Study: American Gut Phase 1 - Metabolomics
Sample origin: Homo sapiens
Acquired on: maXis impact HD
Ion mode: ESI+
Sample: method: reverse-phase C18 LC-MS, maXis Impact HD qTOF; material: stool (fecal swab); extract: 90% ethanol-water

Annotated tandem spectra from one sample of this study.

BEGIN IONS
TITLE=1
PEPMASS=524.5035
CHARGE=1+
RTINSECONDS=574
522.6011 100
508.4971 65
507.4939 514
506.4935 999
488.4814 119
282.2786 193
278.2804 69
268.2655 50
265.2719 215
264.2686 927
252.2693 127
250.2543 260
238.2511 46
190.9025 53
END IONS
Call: Fragments are those of a ceramide. Mass fits Cer 18:1;O2/15:0, C33H65NO3, as [M+H]+.
Annotated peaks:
  238.2511 C16H32N+
  282.2786 C18H36NO+
  488.4814 C33H62NO+ (loss of 2 H2O)

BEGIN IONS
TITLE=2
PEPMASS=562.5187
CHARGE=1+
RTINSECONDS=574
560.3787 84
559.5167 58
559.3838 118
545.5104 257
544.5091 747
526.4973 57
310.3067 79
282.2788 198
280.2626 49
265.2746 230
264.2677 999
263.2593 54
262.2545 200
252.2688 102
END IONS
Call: Level 3: Cer 18:1;O2/18:2 | C36H67NO3 | [M+H]+.
Annotated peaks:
  264.2677 C18H34N+
  280.2626 C18H34NO+
  282.2788 C18H36NO+
  526.4973 C36H64NO+ (loss of 2 H2O)

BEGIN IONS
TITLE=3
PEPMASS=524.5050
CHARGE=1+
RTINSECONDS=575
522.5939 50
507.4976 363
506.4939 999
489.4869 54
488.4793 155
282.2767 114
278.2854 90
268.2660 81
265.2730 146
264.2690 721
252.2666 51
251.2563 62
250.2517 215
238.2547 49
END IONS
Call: Level 3: Cer 18:1;O2/15:0 | C33H65NO3 | [M+H]+.
Annotated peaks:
  250.2517 C17H32N+
  252.2666 C17H34N+
  488.4793 C33H62NO+ (loss of 2 H2O)

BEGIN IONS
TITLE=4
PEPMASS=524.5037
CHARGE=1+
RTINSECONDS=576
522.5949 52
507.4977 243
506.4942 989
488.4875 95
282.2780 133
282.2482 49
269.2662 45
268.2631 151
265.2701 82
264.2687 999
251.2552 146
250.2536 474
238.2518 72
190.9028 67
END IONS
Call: Lipid: Cer 33:1;O2 (C33H65NO3, [M+H]+).
Annotated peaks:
  238.2518 C16H32N+
  268.2631 C17H34NO+
  282.2780 C18H36NO+

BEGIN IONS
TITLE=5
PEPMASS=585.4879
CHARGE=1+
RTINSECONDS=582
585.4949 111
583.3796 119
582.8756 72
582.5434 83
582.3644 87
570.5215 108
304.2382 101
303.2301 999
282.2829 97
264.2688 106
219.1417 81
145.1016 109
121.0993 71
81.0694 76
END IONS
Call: Composition C38H65O4+; not identified further.
Annotated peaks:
  81.0694 C6H9+
  145.1016 C11H13+
  303.2301 C20H31O2+
  304.2382 C20H32O2+•

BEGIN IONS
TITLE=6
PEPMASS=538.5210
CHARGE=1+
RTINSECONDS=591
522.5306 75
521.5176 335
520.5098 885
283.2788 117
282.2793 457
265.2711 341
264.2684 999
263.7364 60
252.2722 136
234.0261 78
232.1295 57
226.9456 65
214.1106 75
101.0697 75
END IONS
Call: Fragments are those of a ceramide. Mass fits Cer 18:1;O2/16:0, C34H67NO3, as [M+H]+.
Annotated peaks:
  264.2684 C18H34N+

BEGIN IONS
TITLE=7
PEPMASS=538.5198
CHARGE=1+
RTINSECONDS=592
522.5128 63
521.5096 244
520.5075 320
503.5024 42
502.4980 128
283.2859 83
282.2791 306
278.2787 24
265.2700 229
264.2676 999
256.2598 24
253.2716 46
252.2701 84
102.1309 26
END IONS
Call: Head-group and chain ions give ceramide: Cer 18:1;O2/16:0, C34H67NO3, [M+H]+.
Annotated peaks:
  264.2676 C18H34N+
  520.5075 C34H66NO2+ (loss of H2O)

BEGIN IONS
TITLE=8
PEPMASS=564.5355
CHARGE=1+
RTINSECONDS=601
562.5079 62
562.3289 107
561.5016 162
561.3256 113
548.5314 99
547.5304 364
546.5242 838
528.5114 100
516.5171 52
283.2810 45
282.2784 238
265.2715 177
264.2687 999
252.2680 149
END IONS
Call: [M+H]+ of Cer 18:1;O2/18:1, C36H69NO3 (rule-based lipid annotation).
Annotated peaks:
  252.2680 C17H34N+
  282.2784 C18H36NO+
  528.5114 C36H66NO+ (loss of 2 H2O)
  546.5242 C36H68NO2+ (loss of H2O)

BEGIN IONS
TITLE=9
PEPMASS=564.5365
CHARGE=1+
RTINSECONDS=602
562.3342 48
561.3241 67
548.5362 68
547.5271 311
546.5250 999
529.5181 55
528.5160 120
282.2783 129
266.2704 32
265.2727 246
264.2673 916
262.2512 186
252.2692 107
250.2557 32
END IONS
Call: Fragments are those of a ceramide. Mass fits Cer 18:1;O2/18:1, C36H69NO3, as [M+H]+.
Annotated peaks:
  262.2512 C18H32N+
  264.2673 C18H34N+
  282.2783 C18H36NO+
